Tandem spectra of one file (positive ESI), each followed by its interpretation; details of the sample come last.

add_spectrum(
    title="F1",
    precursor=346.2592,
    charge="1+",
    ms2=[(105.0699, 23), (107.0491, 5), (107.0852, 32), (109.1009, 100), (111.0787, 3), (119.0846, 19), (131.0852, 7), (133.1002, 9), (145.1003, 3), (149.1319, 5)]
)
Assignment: Likely formula C18H32O5 ([M+NH4]+, ion C18H36NO5+). RT = 412 s.
Fragment ions: m/z 149.1319 C11H17+; m/z 131.0852 C10H11+; m/z 119.0846 C9H11+; m/z 109.1009 C8H13+; m/z 107.0852 C8H11+; m/z 107.0491 C7H7O+; m/z 105.0699 C8H9+

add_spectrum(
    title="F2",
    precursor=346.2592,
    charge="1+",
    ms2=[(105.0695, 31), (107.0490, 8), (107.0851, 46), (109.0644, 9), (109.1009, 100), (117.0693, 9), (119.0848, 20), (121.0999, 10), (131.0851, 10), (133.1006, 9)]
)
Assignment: Likely formula C18H32O5 ([M+NH4]+, ion C18H36NO5+). RT = 413 s.
Fragment ions: m/z 131.0851 C10H11+; m/z 119.0848 C9H11+; m/z 117.0693 C9H9+; m/z 109.1009 C8H13+; m/z 109.0644 C7H9O+; m/z 107.0851 C8H11+; m/z 107.0490 C7H7O+; m/z 105.0695 C8H9+

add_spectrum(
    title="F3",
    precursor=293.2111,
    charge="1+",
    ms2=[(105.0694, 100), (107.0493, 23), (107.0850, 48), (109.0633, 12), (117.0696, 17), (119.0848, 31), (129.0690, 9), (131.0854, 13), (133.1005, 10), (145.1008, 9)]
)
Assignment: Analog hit: 19 norandrosterone | CC12CCC3C4CCC(O)CC4CCC3C1CCC2=O | [M+H]+ | delta +15.9949 | +O. So [M+H]+ of C18H28O3. The formula is firmer than the structure. RT = 414 s.
Fragment ions: m/z 145.1008 C11H13+; m/z 131.0854 C10H11+; m/z 129.0690 C10H9+; m/z 119.0848 C9H11+; m/z 117.0696 C9H9+; m/z 107.0850 C8H11+; m/z 107.0493 C7H7O+; m/z 105.0694 C8H9+

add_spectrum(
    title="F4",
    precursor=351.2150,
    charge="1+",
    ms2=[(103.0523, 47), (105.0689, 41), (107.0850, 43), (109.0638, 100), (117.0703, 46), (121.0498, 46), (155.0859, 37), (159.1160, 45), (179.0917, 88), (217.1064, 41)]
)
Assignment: Likely formula C18H32O5 ([M+Na]+, ion C18H32NaO5+). Another ion of the same compound would help confirm this. RT = 414 s.
Fragment ions: m/z 217.1064 C10H17O5+; m/z 179.0917 C7H15O5+; m/z 159.1160 C12H15+; m/z 155.0859 C12H11+; m/z 121.0498 C4H9O4+; m/z 117.0703 C9H9+; m/z 109.0638 C7H9O+; m/z 107.0850 C8H11+; m/z 105.0689 C8H9+

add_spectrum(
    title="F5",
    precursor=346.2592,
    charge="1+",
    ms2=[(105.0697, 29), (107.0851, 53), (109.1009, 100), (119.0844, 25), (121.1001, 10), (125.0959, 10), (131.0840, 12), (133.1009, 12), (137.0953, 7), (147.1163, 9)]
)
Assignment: Likely formula C18H32O5 ([M+NH4]+, ion C18H36NO5+). RT = 415 s.
Fragment ions: m/z 147.1163 C11H15+; m/z 137.0953 C9H13O+; m/z 125.0959 C8H13O+; m/z 119.0844 C9H11+; m/z 109.1009 C8H13+; m/z 107.0851 C8H11+; m/z 105.0697 C8H9+

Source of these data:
Species: Oldenlandia diffusa
Instrument: 6545 Q-TOF LC/MS
Preparation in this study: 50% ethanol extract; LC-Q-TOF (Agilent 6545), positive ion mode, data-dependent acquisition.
Run details: extract: 50% ethanol; material: herbal medicine (traditional Chinese medicine) extract
Dataset: TCM BHSSC 50% EtOH extract Positive ion data
MassIVE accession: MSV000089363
